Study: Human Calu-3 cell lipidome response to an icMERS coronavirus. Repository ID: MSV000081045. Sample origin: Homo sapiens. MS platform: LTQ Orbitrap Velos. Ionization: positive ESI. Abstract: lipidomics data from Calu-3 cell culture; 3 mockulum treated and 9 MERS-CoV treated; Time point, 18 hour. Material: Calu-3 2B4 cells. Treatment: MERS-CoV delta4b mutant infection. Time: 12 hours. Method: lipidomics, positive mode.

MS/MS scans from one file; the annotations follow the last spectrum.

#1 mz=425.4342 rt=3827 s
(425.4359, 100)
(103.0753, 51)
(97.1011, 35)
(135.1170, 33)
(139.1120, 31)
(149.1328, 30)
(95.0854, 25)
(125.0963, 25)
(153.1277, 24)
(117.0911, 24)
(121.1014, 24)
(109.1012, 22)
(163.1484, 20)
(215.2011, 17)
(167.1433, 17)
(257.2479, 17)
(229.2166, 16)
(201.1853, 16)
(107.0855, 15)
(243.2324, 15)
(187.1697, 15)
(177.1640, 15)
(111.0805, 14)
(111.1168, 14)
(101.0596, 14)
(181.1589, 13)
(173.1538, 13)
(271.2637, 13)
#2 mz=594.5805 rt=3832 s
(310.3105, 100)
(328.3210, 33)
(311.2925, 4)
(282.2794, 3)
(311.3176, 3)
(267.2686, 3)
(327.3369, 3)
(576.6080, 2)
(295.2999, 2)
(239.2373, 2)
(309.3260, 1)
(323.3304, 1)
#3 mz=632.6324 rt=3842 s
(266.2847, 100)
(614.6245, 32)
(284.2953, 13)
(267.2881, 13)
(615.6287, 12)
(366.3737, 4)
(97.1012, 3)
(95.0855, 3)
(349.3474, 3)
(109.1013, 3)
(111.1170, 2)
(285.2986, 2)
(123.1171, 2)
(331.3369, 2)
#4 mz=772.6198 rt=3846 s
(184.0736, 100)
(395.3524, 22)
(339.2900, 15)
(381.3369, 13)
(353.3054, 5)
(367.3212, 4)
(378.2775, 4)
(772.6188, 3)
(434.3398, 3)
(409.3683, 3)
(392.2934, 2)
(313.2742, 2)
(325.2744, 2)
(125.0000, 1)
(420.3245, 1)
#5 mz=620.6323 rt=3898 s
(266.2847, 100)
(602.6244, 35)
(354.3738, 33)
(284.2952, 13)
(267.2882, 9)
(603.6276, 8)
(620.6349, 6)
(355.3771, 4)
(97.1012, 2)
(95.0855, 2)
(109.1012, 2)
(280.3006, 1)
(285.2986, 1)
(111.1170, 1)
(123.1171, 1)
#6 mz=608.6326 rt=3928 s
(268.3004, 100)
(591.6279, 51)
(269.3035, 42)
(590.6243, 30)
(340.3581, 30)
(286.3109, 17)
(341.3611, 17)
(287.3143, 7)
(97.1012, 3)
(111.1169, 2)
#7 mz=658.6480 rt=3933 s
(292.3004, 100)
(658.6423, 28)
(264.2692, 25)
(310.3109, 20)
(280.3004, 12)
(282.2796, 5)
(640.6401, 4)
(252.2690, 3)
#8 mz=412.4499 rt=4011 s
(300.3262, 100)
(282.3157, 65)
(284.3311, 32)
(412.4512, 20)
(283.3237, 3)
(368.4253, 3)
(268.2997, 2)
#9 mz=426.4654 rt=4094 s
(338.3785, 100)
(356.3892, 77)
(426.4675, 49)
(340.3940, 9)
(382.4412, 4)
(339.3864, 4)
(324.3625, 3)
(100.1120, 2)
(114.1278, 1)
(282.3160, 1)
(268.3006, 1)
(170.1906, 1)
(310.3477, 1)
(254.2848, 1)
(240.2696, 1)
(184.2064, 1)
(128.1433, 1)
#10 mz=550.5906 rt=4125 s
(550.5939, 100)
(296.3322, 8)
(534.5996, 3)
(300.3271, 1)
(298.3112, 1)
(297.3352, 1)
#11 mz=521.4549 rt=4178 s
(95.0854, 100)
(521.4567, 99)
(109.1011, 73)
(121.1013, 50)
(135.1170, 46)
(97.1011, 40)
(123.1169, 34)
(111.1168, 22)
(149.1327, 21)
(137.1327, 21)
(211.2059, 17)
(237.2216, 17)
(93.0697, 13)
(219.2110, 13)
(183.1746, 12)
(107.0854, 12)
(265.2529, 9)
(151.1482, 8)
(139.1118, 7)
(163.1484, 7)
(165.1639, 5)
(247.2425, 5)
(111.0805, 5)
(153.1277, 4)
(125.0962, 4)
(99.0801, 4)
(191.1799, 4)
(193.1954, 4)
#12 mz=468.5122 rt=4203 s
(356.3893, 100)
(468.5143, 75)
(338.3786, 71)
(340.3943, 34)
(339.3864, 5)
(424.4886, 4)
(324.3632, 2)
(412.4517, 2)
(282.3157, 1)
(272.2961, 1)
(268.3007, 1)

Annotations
1 (425.4342): Composition C28H57O2+; not identified further. Confidence 0.98.
Fragment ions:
95.0854: C7H11+
97.1011: C7H13+
101.0596: C5H9O2+
103.0753: C5H11O2+
107.0855: C8H11+
109.1012: C8H13+
111.0805: C7H11O+
111.1168: C8H15+
117.0911: C6H13O2+
121.1014: C9H13+
125.0963: C8H13O+
135.1170: C10H15+
139.1120: C9H15O+
149.1328: C11H17+
153.1277: C10H17O+
163.1484: C12H19+
167.1433: C11H19O+
173.1538: C10H21O2+
177.1640: C13H21+
181.1589: C12H21O+
187.1697: C11H23O2+
201.1853: C12H25O2+
215.2011: C13H27O2+
229.2166: C14H29O2+ (loss of C14H28)
243.2324: C15H31O2+ (loss of C13H26)
257.2479: C16H33O2+ (loss of C12H24)
271.2637: C17H35O2+ (loss of C11H22)
425.4359: C28H57O2+ (precursor)
2 (594.5805): Likely formula C38H75NO3 ([M+H]+, ion C38H76NO3+). Likely class: Fatty Acyls. Confidence 0.99.
Structure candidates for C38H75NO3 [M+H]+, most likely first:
18% 2-(octadecanoylamino)ethyl octadecanoate, CCCCCCCCCCCCCCCCCC(=O)NCCOC(=O)CCCCCCCCCCCCCCCCC
3% N-(2-hydroxyethyl)-N-octadecanoyloctadecanamide, CCCCCCCCCCCCCCCCCC(=O)N(CCO)C(=O)CCCCCCCCCCCCCCCCC
79% something else
Fragment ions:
310.3105: C20H40NO+
328.3210: C20H42NO2+
3 (632.6324): Composition C42H82NO2+; not identified further. Confidence 0.99.
Fragment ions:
266.2847: C18H36N+
284.2953: C18H38NO+
366.3737: C24H48NO+
614.6245: C42H80NO+ (loss of H2O)
4 (772.6198): Level 3: PC O-36:2 | C44H86NO7P | [M+H]+.
Fragment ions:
184.0736: C5H15NO4P+
339.2900: C21H39O3+
353.3054: C22H41O3+
367.3212: C23H43O3+
381.3369: C24H45O3+
395.3524: C25H47O3+
772.6188: C44H87NO7P+ (precursor)
5 (620.6323): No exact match. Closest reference: Cer 40:1;O2 ([M+H]+ 622.6133), shifted by -1.9793 (+CH2 -O). Formula C41H81NO2, [M+H]+. The formula is firmer than the structure.
Fragment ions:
95.0855: C7H11+
97.1012: C7H13+
109.1012: C8H13+
111.1170: C8H15+
123.1171: C9H15+
266.2847: C18H36N+
284.2952: C18H38NO+
354.3738: C23H48NO+
602.6244: C41H80NO+ (loss of H2O)
620.6349: C41H82NO2+ (precursor)
6 (608.6326): Likely formula C40H81NO2 ([M+H]+, ion C40H82NO2+). Confidence 0.98.
Structure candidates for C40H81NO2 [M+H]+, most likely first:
22% N-[(2S,3R)-3-hydroxyoctadecan-2-yl]docosanamide, CCCCCCCCCCCCCCCCCCCCCC(=O)NC(C)C(O)CCCCCCCCCCCCCCC
3% CCCCCCCCCCCCCCCCCCCCCC(=O)NC(CO)CCCCCCCCCCCCCCCC (in silico)
75% something else
Fragment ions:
268.3004: C18H38N+
286.3109: C18H40NO+
340.3581: C22H46NO+
590.6243: C40H80NO+ (loss of H2O)
7 (658.6480): Composition C44H84NO2+; not identified further. Confidence 1.00.
Fragment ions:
264.2692: C18H34N+
280.3004: C19H38N+
282.2796: C18H36NO+
292.3004: C20H38N+
310.3109: C20H40NO+
8 (412.4499): Likely formula C27H58NO ([M]+, ion C27H58NO+). Likely class: Organonitrogen compounds.
Fragment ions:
282.3157: C19H40N+ (loss of C8H18O)
284.3311: C19H42N+ (loss of C8H16O)
300.3262: C19H42NO+ (loss of C8H16)
412.4512: C27H58NO+ (precursor)
9 (426.4654): Composition C28H60NO+; not identified further. Likely class: Organonitrogen compounds. Confidence 0.98.
Fragment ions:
338.3785: C23H48N+ (loss of C5H12O)
340.3940: C23H50N+ (loss of C5H10O)
356.3892: C23H50NO+ (loss of C5H10)
382.4412: C26H56N+ (loss of C2H4O)
426.4675: C28H60NO+ (precursor)
10 (550.5906): Composition C37H76NO+; not identified further.
Fragment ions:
296.3322: C20H42N+
298.3112: C19H40NO+
300.3271: C19H42NO+
550.5939: C37H76NO+ (precursor)
11 (521.4549): Composition C33H61O4+; not identified further. Likely class: Glycerolipids. Confidence 1.00.
Fragment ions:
93.0697: C7H9+
95.0854: C7H11+
97.1011: C7H13+
107.0854: C8H11+
109.1011: C8H13+
111.0805: C7H11O+
111.1168: C8H15+
121.1013: C9H13+
123.1169: C9H15+
125.0962: C8H13O+
135.1170: C10H15+
137.1327: C10H17+
139.1118: C9H15O+
149.1327: C11H17+
151.1482: C11H19+
153.1277: C10H17O+
163.1484: C12H19+
165.1639: C12H21+
183.1746: C12H23O+
211.2059: C14H27O+
219.2110: C16H27+
237.2216: C16H29O+
247.2425: C18H31+
265.2529: C18H33O+
521.4567: C33H61O4+ (precursor)
12 (468.5122): Likely formula C31H66NO ([M]+, ion C31H66NO+).
Fragment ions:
338.3786: C23H48N+ (loss of C8H18O)
340.3943: C23H50N+ (loss of C8H16O)
356.3893: C23H50NO+ (loss of C8H16)
424.4886: C29H62N+ (loss of C2H4O)
468.5143: C31H66NO+ (precursor)
